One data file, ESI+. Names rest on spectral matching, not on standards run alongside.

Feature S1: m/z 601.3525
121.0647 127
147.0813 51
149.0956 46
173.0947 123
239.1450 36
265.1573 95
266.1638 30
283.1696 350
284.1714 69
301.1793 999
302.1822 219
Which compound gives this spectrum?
The ion is C38H49O6+. Class: Steroids and steroid derivatives. Estimated probability 0.94. RT = 220 s.
Annotated peaks: m/z 121.0647 C8H9O+; m/z 149.0956 C10H13O+; m/z 173.0947 C12H13O+; m/z 265.1573 C19H21O+; m/z 301.1793 C19H25O3+

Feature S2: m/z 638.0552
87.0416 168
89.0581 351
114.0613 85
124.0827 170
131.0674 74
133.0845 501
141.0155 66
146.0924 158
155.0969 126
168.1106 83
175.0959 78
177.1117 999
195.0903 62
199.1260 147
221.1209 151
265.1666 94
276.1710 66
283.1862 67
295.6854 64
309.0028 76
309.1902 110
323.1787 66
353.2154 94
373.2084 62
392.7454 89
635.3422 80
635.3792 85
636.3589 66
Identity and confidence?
Best formula C17H16FN9O15S as [M+H]+; not identified further. RT = 238 s.
Annotated peaks: m/z 146.0924 C5H12N3O2+; m/z 155.0969 C8H12FN2+

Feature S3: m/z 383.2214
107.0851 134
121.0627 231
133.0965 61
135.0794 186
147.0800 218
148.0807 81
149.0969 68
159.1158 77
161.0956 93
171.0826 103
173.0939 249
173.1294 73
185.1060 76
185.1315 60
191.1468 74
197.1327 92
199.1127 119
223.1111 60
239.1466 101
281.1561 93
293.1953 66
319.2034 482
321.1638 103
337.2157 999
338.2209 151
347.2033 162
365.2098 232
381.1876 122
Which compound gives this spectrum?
The ion is C24H31O4+. Class: Steroids and steroid derivatives. Estimated probability 0.98. RT = 272 s.
Annotated peaks: m/z 107.0851 C8H11+; m/z 135.0794 C9H11O+; m/z 147.0800 C10H11O+; m/z 159.1158 C12H15+; m/z 161.0956 C11H13O+; m/z 185.1315 C14H17+; m/z 223.1111 C16H15O+; m/z 319.2034 C23H27O+; m/z 337.2157 C23H29O2+; m/z 365.2098 C24H29O3+
Possible structures (probability): CC(C=CC(=O)O)C1CCC2C3C(O)CC4=CC(=O)C=CC4(C)C3CC(O)C12C as [M+H-H2O]+ (10%); CC(C=CC(=O)O)C1CCC2C3CCC4=CC(=O)C=CC4(C)C3CC(=O)C12C as [M+H]+ (in silico) (9%); not listed (81%)

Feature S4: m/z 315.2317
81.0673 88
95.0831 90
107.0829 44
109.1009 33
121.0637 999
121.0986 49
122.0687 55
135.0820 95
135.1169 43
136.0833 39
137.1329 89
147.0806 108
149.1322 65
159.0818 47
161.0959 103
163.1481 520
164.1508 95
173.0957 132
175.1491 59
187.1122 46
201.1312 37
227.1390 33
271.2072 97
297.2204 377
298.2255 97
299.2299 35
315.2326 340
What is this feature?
Ion C21H31O2+, likely [M+H]+ of C21H30O2; structure open. Class: Steroids and steroid derivatives. Estimated probability 0.99. RT = 291 s.
Annotated peaks: m/z 121.0637 C8H9O+; m/z 135.1169 C10H15+; m/z 147.0806 C10H11O+; m/z 149.1322 C11H17+; m/z 161.0959 C11H13O+; m/z 163.1481 C12H19+; m/z 173.0957 C12H13O+; m/z 297.2204 C21H29O+; m/z 315.2326 precursor
Possible structures for C21H30O2 [M+H]+ (probability): CC(O)C1CCC2C3CCC4=CC(=O)C=CC4(C)C3CCC12C (in silico) (11%); CCC1(O)CCC2C3CCC4=CC(=O)C=CC4(C)C3CCC21C (6%); not listed (83%)

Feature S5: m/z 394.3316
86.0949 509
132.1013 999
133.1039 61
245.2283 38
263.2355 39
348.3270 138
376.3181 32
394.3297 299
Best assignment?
Lipid FA 18:2 amide of leucine (C24H43NO3, [M+H]+), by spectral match. Double-bond position and branching are not determined. RT = 435 s.
Annotated peaks: m/z 132.1013 C6H14NO2+; m/z 263.2355 C18H31O+; m/z 394.3297 precursor

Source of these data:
Source: Homo sapiens
Mass spectrometer: maXis
Study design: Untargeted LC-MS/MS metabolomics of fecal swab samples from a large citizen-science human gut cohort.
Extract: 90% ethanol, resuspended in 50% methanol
Material: feces
Clinical group: unhealthy (not otherwise specified)
Study: AmericanGut3K dataset
Accession: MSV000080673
